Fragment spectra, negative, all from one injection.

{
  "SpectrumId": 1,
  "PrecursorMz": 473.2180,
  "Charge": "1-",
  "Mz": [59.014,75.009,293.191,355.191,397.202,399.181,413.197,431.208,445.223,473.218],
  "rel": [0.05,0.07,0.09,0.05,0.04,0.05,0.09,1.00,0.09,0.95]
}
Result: Composition C26H33O8-; not identified further.
Peak assignments: 59.014: C2H3O2-; 75.009: C2H3O3-; 293.191: C21H25O- loss of C5H8O7; 355.191: C22H27O4- loss of C4H6O4; 397.202: C24H29O5- loss of C2H4O3; 399.181: C23H27O6- loss of C3H6O2; 413.197: C24H29O6- loss of C2H4O2; 431.208: C24H31O7- loss of C2H2O; 445.223: C25H33O7- loss of CO; 473.218: C26H33O8- precursor

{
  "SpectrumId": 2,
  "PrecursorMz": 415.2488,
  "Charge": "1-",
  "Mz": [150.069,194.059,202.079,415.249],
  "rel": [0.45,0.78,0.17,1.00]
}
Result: Ion C25H35O5-, likely [M-H]- of C25H36O5; structure open. Likely class: Prenol lipids.
Structure candidates for C25H36O5 [M-H]-, most likely first: CC(=CCC1(C)C(=O)C(C)=C(O)C(C(=O)O)=C1C)CCC=C(C)CCC1OC1(C)C: 21%; COC(=O)C1=C(C)C(C)(CC=C(C)CCC=C(C)CCC2OC2(C)C)C(=O)C=C1O: 4%; CC1=C2OC3(CC2(C)C(C)=C(C(=O)O)C1=O)C(C)CCC1C(C)(C)C(O)CCC13C: 3%; none of these: 72%
Peak assignments: 150.069: C9H10O2-•; 194.059: C10H10O4-•; 415.249: C25H35O5- precursor

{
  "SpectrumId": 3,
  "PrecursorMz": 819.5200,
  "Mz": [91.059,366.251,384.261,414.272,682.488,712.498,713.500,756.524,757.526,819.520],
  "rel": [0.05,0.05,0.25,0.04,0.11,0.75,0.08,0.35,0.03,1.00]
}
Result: No annotation.

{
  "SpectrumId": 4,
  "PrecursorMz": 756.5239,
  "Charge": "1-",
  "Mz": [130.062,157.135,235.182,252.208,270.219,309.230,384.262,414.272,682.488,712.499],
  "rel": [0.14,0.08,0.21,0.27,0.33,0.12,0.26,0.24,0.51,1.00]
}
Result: Composition C37H70N7O9-; not identified further.
Peak assignments: 130.062: C4H8N3O2-; 157.135: C8H17N2O-; 235.182: C14H23N2O-; 252.208: C14H26N3O-; 270.219: C14H28N3O2-; 309.230: C16H29N4O2-; 384.262: C18H34N5O4-; 414.272: C19H36N5O5-; 682.488: C34H64N7O7- loss of C3H6O2; 712.499: C35H66N7O8- loss of C2H4O

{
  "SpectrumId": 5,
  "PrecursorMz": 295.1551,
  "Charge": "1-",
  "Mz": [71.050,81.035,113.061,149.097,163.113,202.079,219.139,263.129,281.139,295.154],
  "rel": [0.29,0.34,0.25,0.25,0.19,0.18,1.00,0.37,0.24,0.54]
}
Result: Ion C16H23O5-, likely [M-H]- of C16H24O5; structure open.
Peak assignments: 71.050: C4H7O-; 81.035: C5H5O-; 113.061: C6H9O2- loss of C10H14O3; 149.097: C10H13O- loss of C6H10O4; 163.113: C11H15O- loss of C5H8O4; 219.139: C14H19O2- loss of C2H4O3; 263.129: C15H19O4- loss of CH4O; 281.139: C15H21O5- loss of CH2; 295.154: C16H23O5- precursor

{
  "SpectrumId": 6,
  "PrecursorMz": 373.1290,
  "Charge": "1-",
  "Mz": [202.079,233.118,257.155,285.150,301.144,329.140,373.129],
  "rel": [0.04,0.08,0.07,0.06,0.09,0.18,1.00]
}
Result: Ion C20H21O7-, likely [M-H]- of C20H22O7; structure open.
Peak assignments: 233.118: C14H17O3- loss of C6H4O4; 257.155: C17H21O2- loss of C3O5; 285.150: C18H21O3- loss of C2O4; 301.144: C18H21O4- loss of C2O3; 329.140: C19H21O5- loss of CO2; 373.129: C20H21O7- precursor

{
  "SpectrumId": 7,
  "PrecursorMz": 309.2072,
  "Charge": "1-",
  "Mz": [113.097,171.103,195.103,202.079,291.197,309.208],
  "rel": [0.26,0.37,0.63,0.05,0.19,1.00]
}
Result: Composition C18H29O4-; not identified further. Likely class: Fatty Acyls.
Peak assignments: 113.097: C7H13O- loss of C11H16O3; 171.103: C9H15O3- loss of C9H14O; 195.103: C11H15O3- loss of C7H14O; 291.197: C18H27O3- loss of H2O; 309.208: C18H29O4- precursor

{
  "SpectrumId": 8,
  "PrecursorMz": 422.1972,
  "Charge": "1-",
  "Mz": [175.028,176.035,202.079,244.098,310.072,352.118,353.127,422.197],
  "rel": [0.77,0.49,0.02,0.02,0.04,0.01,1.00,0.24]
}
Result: Composition C25H28NO5-; not identified further.
Peak assignments: 175.028: C9H5NO3-•; 176.035: C9H6NO3-; 353.127: C20H19NO5-•; 422.197: C25H28NO5- precursor

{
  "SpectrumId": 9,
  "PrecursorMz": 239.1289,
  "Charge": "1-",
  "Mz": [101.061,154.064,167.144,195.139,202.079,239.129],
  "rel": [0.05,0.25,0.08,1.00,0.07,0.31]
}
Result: Ion C13H19O4-, likely [M-H]- of C13H20O4; structure open.
Structure candidates for C13H20O4 [M-H]-, most likely first: CC(C)CC(=O)C1=C(O)C(CC(C)C)OC1=O: 7%; CC(C)(C)C(=O)C1(O)OC(=O)C=C1C(C)(C)C (in silico): 7%; none of these: 86%
Peak assignments: 101.061: C5H9O2- loss of C8H10O2; 154.064: C8H10O3-•; 167.144: C11H19O- loss of C2O3; 195.139: C12H19O2- loss of CO2; 239.129: C13H19O4- precursor

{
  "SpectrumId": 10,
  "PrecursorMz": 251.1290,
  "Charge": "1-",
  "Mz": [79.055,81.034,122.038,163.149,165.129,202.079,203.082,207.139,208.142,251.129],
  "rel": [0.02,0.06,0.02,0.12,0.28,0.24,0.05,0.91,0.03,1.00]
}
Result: Ion C14H19O4-, likely [M-H]- of C14H20O4; structure open. Likely class: Benzene and substituted derivatives.
Structure candidates for C14H20O4 [M-H]-, most likely first: 2-heptyl-4,6-dihydroxybenzoic acid, CCCCCCCc1cc(O)cc(O)c1C(=O)O (in silico): 15%; 4-methylidene-2-octyl-5-oxofuran-3-carboxylic acid, C=C1C(=O)OC(CCCCCCCC)=C1C(=O)O: 14%; 4-heptyl-2,6-dihydroxybenzoic acid, CCCCCCCc1cc(O)c(C(=O)O)c(O)c1: 5%; 2,4-dihydroxy-6-(5-methylhexyl)benzoic acid, CC(C)CCCCc1cc(O)cc(O)c1C(=O)O: 4%; none of these: 62%
Peak assignments: 81.034: C5H5O- loss of C9H14O3; 163.149: C12H19- loss of C2O4; 165.129: C11H17O- loss of C3H2O3; 207.139: C13H19O2- loss of CO2; 251.129: C14H19O4- precursor

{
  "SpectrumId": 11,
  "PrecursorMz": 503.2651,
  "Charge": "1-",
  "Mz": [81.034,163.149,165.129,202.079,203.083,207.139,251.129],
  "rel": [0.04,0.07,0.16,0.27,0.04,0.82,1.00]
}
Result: Composition C28H39O8-; not identified further.
Peak assignments: 81.034: C5H5O-; 163.149: C12H19-; 165.129: C11H17O-; 207.139: C13H19O2-; 251.129: C14H19O4-

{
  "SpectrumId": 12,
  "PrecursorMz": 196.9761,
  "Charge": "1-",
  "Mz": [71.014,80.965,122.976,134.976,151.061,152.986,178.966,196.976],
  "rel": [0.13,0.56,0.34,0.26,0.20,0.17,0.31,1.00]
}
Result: Ion C4H5O7S-, likely [M-H]- of C4H6O7S; structure open.
Structure candidates for C4H6O7S [M-H]-, most likely first: Sulfosuccinic acid, O=C(O)CC(C(=O)O)S(=O)(=O)O: 7%; O=C(O)C(=O)C(O)CS(=O)(=O)O (in silico): 6%; none of these: 87%
Peak assignments: 71.014: C3H3O2- loss of CH2O5S; 80.965: HO3S- loss of C4H4O4; 122.976: C2H3O4S- loss of C2H2O3; 134.976: C3H3O4S- loss of CH2O3; 152.986: C3H5O5S- loss of CO2; 178.966: C4H3O6S- loss of H2O; 196.976: C4H5O7S- precursor

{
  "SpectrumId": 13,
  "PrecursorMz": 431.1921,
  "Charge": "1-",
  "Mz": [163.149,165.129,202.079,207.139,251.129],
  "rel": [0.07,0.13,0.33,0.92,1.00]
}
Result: Composition C20H31O10-; not identified further.
Peak assignments: 163.149: C12H19-; 165.129: C11H17O-; 207.139: C13H19O2-; 251.129: C14H19O4- loss of C6H12O6

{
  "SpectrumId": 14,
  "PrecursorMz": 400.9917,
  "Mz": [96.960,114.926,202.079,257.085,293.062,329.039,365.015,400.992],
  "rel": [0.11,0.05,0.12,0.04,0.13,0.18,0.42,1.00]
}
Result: Not annotated.

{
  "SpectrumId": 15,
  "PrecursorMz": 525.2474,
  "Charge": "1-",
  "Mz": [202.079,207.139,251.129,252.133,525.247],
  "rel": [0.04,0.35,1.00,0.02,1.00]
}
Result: Composition C28H38NaO8-; not identified further. Another ion of the same compound would help confirm this.
Peak assignments: 207.139: C13H19O2-; 251.129: C14H19O4-; 525.247: C28H38NaO8- precursor

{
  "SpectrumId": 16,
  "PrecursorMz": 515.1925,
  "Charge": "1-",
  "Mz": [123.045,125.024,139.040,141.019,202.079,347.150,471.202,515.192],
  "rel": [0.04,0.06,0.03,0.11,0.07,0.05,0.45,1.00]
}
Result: Composition C27H31O10-; not identified further.
Peak assignments: 123.045: C7H7O2-; 125.024: C6H5O3-; 139.040: C7H7O3-; 141.019: C6H5O4-; 347.150: C19H23O6- loss of C8H8O4; 471.202: C26H31O8- loss of CO2; 515.192: C27H31O10- precursor

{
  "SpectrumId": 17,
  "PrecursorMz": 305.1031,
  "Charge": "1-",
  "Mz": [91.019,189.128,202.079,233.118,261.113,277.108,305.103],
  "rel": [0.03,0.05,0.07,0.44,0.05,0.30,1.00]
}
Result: Ion C16H17O6-, likely [M-H]- of C16H18O6; structure open.
Structure candidates for C16H18O6 [M-H]-, most likely first: O=C1OC(=O)C2CC(C3CCC4C(=O)OC(=O)C4C3)CCC12: 35%; O=C1OC(=O)C2C1CCCC2C1CCCC2C(=O)OC(=O)C21: 8%; O=C1OC(=O)C2CC(C3CCCC4C(=O)OC(=O)C43)CCC12: 7%; CC1C2CC(C3CC4C(=O)OC(=O)C4CC23)C1C(=O)OC=O: 6%; O=C1OC(=O)C23C(=O)OC(=O)C2(C2CCCCC2)CCCC13: 3%; none of these: 41%
Peak assignments: 189.128: C13H17O- loss of C3O5; 233.118: C14H17O3- loss of C2O3; 261.113: C15H17O4- loss of CO2; 277.108: C15H17O5- loss of CO; 305.103: C16H17O6- precursor

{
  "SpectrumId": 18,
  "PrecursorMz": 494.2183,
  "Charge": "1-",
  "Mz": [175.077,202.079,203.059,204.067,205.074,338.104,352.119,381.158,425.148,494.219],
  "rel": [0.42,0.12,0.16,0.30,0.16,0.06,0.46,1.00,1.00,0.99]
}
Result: Ion C28H32NO7-, likely [M-H]- of C28H33NO7; structure open.
Peak assignments: 175.077: C11H11O2-; 203.059: C11H9NO3-•; 204.067: C11H10NO3-; 205.074: C11H11NO3-•; 338.104: C19H16NO5- loss of C9H16O2; 352.119: C20H18NO5- loss of C8H14O2; 381.158: C22H23NO5-•; 425.148: C23H23NO7-•; 494.219: C28H32NO7- precursor

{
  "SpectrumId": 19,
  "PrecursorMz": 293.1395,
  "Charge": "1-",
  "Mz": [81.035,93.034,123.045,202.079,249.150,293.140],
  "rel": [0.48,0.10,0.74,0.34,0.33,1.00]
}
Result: Composition C16H21O5-; not identified further.
Peak assignments: 81.035: C5H5O-; 93.034: C6H5O-; 123.045: C7H7O2- loss of C9H14O3; 249.150: C15H21O3- loss of CO2; 293.140: C16H21O5- precursor

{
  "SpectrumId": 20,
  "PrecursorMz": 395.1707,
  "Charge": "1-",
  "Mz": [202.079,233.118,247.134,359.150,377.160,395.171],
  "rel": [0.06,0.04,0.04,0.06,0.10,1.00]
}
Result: Ion C20H27O8-, likely [M-H]- of C20H28O8; structure open.
Structure candidates for C20H28O8 [M-H]-, most likely first: C=C1C(=O)C23C(O)C1CCC2C1(C)C2OOC3(O)C(O)C1C(C)(C)C(O)C2O: 37%; none of these: 63%
Peak assignments: 233.118: C14H17O3- loss of C6H10O5; 247.134: C15H19O3- loss of C5H8O5; 359.150: C20H23O6- loss of 2 H2O; 377.160: C20H25O7- loss of H2O; 395.171: C20H27O8- precursor
